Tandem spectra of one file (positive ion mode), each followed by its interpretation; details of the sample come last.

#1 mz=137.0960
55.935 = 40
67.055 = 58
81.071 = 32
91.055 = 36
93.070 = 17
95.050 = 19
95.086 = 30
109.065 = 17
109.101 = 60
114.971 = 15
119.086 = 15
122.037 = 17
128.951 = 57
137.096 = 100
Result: The ion is C9H13O+. Confidence 1.00. RT 3.5 min.

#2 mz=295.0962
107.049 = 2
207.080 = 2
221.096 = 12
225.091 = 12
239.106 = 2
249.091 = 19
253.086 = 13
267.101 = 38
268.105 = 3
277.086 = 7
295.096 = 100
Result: The ion is C18H15O4+. Confidence 1.00. RT 3.4 min.

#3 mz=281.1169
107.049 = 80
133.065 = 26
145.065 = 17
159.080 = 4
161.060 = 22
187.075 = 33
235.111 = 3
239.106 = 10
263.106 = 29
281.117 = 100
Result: The ion is C18H17O3+. Confidence 1.00. RT 3.2 min.

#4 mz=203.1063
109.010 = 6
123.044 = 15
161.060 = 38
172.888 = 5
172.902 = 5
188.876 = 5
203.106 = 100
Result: The ion is C13H15O2+. Confidence 0.97. RT 3.7 min.

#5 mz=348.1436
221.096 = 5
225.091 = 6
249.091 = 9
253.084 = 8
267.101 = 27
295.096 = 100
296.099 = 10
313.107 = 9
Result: Fragment formulas: 313.107 C18H17O5+, 295.096 C18H15O4+, 267.101 C17H15O3+, 249.091 C17H13O2+. Ion C18H22NO6+, likely [M+NH4]+ of C18H18O6; structure open. Confidence 0.96. RT 3.4 min.
Possible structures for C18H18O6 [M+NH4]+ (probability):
  O=C(O)CCc1ccc(O)c(-c2cc(CCC(=O)O)ccc2O)c1 0.09
  2,2-bis(3-hydroxyphenyl)hexanedioic acid, O=C(O)CCCC(C(=O)O)(c1cccc(O)c1)c1cccc(O)c1 0.04
  O=C(O)CCc1cccc(O)c1-c1c(O)cccc1CCC(=O)O (in silico) 0.03
  not listed 0.84

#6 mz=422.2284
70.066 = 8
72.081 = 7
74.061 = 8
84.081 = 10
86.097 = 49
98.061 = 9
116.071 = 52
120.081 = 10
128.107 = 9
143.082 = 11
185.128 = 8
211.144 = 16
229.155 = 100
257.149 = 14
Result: Ion C21H32N3O6+, likely [M+H]+ of C21H31N3O6; structure open. Likely class: Carboxylic acids and derivatives. Confidence 0.95. RT 3.6 min.

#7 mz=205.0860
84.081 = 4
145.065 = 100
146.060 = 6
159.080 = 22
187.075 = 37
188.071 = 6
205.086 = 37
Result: The ion is C12H13O3+. Confidence 1.00. RT 3.3 min.

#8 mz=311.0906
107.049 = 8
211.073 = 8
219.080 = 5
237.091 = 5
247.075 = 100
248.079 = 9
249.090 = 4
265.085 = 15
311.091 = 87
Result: Ion C18H15O5+, likely [M+H]+ of C18H14O5; structure open. Confidence 0.97. RT 3.2 min.

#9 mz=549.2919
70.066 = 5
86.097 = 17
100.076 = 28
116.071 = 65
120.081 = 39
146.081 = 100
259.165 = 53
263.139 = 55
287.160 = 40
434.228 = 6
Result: Main product ions: 263.139 C14H19N2O3+, 259.165 C12H23N2O4+, 146.081 C6H12NO3+, 116.071 C5H10NO2+. Ion C27H41N4O8+, likely [M+H]+ of C27H40N4O8; structure open. Likely class: Carboxylic acids and derivatives. Confidence 0.97. RT 3.2 min.

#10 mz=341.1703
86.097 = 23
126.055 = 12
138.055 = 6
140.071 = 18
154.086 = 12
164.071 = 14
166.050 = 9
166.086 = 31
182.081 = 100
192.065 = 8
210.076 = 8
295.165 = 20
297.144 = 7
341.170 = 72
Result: Main product ions: 182.081 C9H12NO3+, 166.086 C9H12NO2+, 140.071 C7H10NO2+, 86.097 C5H12N+. The ion is C16H25N2O6+. Confidence 0.99. RT 3.6 min.

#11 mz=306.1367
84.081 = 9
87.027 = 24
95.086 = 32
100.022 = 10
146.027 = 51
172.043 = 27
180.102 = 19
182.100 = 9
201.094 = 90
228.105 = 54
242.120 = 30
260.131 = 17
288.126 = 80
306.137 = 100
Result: Fragments: 288.126 C13H22NO4S+, 228.105 C11H18NO2S+, 201.094 C10H17O2S+. Ion C13H24NO5S+, likely [M+H]+ of C13H23NO5S; structure open. Confidence 0.97. RT 3.1 min.

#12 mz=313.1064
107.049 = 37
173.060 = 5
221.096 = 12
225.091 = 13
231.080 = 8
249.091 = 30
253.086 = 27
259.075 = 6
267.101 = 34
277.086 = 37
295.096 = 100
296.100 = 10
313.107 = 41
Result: Ion C18H17O5+, likely [M+H]+ of C18H16O5; structure open. Confidence 0.86. RT 3.4 min.

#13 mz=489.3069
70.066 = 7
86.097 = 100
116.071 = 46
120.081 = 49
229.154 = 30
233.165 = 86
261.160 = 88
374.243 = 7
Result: Ion C26H41N4O5+, likely [M+H]+ of C26H40N4O5; structure open. Confidence 0.99. RT 3.5 min.
Possible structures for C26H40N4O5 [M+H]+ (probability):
  CCC(C)C(N)C(=O)NC(Cc1ccccc1)C(=O)NC(C(=O)N1CCCC1C(=O)O)C(C)CC (in silico) 0.09
  CCC(C)C(N)C(=O)NC(Cc1ccccc1)C(=O)NC(CC(C)C)C(=O)N1CCCC1C(=O)O (in silico) 0.03
  CCC(C)C(NC(=O)C(Cc1ccccc1)NC(=O)C(N)CC(C)C)C(=O)N1CCCC1C(=O)O (in silico) 0.03
  not listed 0.85

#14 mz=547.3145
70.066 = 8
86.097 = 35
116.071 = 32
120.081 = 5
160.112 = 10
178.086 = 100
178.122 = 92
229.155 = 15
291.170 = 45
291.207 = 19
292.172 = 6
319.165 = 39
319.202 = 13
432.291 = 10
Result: Ion C28H43N4O7+, likely [M+H]+ of C28H42N4O7; structure open. Confidence 0.92. RT 3.6 min.

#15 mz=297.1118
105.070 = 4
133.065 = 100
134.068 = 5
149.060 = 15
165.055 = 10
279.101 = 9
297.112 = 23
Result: Assigned ions: 165.055 C9H9O3+, 149.060 C9H9O2+, 133.065 C9H9O+, 105.070 C8H9+. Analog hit: Enterolactone | O=C1OCC(Cc2cccc(O)c2)C1Cc1cccc(O)c1 | [M+H-H2O]+ | delta +15.9949 | +O. Ion formula C18H17O4+. Reads as an extra oxygen (hydroxylated or oxidized form). The formula is firmer than the structure. RT 3.6 min.

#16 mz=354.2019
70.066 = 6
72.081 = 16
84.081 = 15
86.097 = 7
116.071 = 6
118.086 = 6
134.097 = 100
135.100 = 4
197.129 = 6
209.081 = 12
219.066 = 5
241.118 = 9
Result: Tentative composition C17H28N3O5+. This ion alone may not settle the call. Confidence 0.65. RT 3.3 min.

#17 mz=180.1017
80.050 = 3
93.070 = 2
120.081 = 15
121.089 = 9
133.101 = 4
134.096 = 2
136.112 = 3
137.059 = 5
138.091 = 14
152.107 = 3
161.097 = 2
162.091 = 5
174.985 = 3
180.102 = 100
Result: The ion is C10H14NO2+. Confidence 0.99. RT 3.6 min.

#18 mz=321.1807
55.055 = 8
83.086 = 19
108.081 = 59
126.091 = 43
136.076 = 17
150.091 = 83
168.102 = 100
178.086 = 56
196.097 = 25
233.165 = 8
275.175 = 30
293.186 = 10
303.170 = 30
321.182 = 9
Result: Assigned ions: 168.102 C9H14NO2+, 150.091 C9H12NO+, 108.081 C7H10N+. Ion C17H25N2O4+, likely [M+H]+ of C17H24N2O4; structure open. Confidence 0.92. RT 3.7 min.

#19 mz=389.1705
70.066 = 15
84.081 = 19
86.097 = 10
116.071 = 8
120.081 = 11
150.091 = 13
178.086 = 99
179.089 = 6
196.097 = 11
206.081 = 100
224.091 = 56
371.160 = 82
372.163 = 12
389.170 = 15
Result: Assigned ions: 371.160 C20H23N2O5+, 206.081 C11H12NO3+, 178.086 C10H12NO2+. The ion is C20H25N2O6+. Likely class: Carboxylic acids and derivatives. Confidence 0.91. RT 3.1 min.

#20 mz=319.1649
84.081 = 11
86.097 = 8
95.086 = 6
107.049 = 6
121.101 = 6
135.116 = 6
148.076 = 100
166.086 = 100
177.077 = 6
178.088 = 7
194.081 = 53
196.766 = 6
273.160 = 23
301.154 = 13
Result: Ion C17H23N2O4+, likely [M+H]+ of C17H22N2O4; structure open. Confidence 0.93. RT 3.5 min.

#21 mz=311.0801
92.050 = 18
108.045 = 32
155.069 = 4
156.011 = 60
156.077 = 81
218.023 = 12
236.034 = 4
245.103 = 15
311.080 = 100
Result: Main product ions: 156.077 C6H10N3O2+, 156.011 C6H6NO2S+, 108.045 C6H6NO+. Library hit: Sulfadimethoxine; C12H14N4O4S; [M+H]+; O=S(=O)(Nc1cc(OC)nc(OC)n1)c1ccc(N)cc1. Could also be Sulfadoxine (COc1ncnc(NS(=O)(=O)c2ccc(N)cc2)c1OC). RT 3.6 min.

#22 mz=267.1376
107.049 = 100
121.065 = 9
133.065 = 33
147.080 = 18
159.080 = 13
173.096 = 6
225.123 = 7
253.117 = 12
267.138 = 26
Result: The ion is C18H19O2+. Confidence 1.00. RT 3.7 min.

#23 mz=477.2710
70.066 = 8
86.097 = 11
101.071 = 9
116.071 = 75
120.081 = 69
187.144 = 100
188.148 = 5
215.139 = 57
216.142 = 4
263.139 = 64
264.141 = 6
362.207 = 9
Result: Ion C24H37N4O6+, likely [M+H]+ of C24H36N4O6; structure open. Confidence 0.99. RT 3.1 min.
Possible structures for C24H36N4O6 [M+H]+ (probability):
  CCC(C)C(NC(=O)C(N)C(C)O)C(=O)NC(Cc1ccccc1)C(=O)N1CCCC1C(=O)O (in silico) 0.19
  CC(C)CC(NC(=O)C(N)C(C)O)C(=O)NC(Cc1ccccc1)C(=O)N1CCCC1C(=O)O (in silico) 0.03
  not listed 0.78

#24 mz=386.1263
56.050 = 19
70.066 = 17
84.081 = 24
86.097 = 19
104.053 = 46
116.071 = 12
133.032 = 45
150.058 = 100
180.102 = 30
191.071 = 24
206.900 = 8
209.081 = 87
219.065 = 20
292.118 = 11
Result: Ion C17H24NO7S+, likely [M+H]+ of C17H23NO7S; structure open. Likely class: Carboxylic acids and derivatives. Confidence 0.96. RT 3.3 min.

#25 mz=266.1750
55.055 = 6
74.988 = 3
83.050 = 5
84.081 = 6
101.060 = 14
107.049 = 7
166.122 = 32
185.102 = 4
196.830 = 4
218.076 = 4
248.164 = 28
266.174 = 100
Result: The ion is C15H24NO3+. Confidence 0.99. RT 3.2 min.

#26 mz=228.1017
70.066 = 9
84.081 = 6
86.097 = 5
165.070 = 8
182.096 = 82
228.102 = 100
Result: Ion C14H14NO2+, likely [M+H]+ of C14H13NO2; structure open. Confidence 0.72. RT 3.7 min.

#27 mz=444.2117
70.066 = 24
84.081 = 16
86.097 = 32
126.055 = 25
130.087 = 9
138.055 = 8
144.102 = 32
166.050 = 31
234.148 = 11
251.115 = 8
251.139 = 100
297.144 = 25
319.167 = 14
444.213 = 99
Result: Main product ions: 251.139 C13H19N2O3+, 166.050 C8H8NO3+, 144.102 C7H14NO2+, 86.097 C5H12N+. Ion C23H30N3O6+, likely [M+H]+ of C23H29N3O6; structure open. Confidence 0.92. RT 3.1 min.

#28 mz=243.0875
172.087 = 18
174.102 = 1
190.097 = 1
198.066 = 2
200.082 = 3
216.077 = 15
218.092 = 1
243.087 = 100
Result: Neutral losses: CHN (hydrogen cyanide) to 216.077. [M+H]+, C12H10N4O2, c12nc(O)nc(O)c1nc1cc(C)c(C)cc1n2, lumichrome [level 2] Isomers are not excluded. RT 3.2 min.

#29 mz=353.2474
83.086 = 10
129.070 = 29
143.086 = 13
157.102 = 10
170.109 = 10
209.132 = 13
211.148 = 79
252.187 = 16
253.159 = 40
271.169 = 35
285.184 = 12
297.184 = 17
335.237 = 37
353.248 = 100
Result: The ion is C24H33O2+. Likely class: Steroids and steroid derivatives. Confidence 0.94. RT 3.6 min.

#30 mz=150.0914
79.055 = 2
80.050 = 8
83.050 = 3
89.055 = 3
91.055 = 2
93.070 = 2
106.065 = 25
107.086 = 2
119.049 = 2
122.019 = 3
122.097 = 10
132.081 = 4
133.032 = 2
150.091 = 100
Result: The ion is C9H12NO+. Confidence 1.00. RT 3.2 min.

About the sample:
Organism: Rattus norvegicus
MS platform: Q Exactive
Preparation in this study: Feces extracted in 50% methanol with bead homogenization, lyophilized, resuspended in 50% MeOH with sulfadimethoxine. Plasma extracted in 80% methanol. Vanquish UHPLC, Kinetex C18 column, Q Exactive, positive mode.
Sample metadata: latitude and longitude as deposited: 42.06 N, 87.67 W; time: time point 1; material: feces; method: C18 reverse phase, positive mode, Q Exactive; treatment: prebiotic diet (GOS and polydextrose); extract: methanol-water methanol-water (1:1); strain: Sprague Dawley
Title: ONR Primary - Stool and Plasma
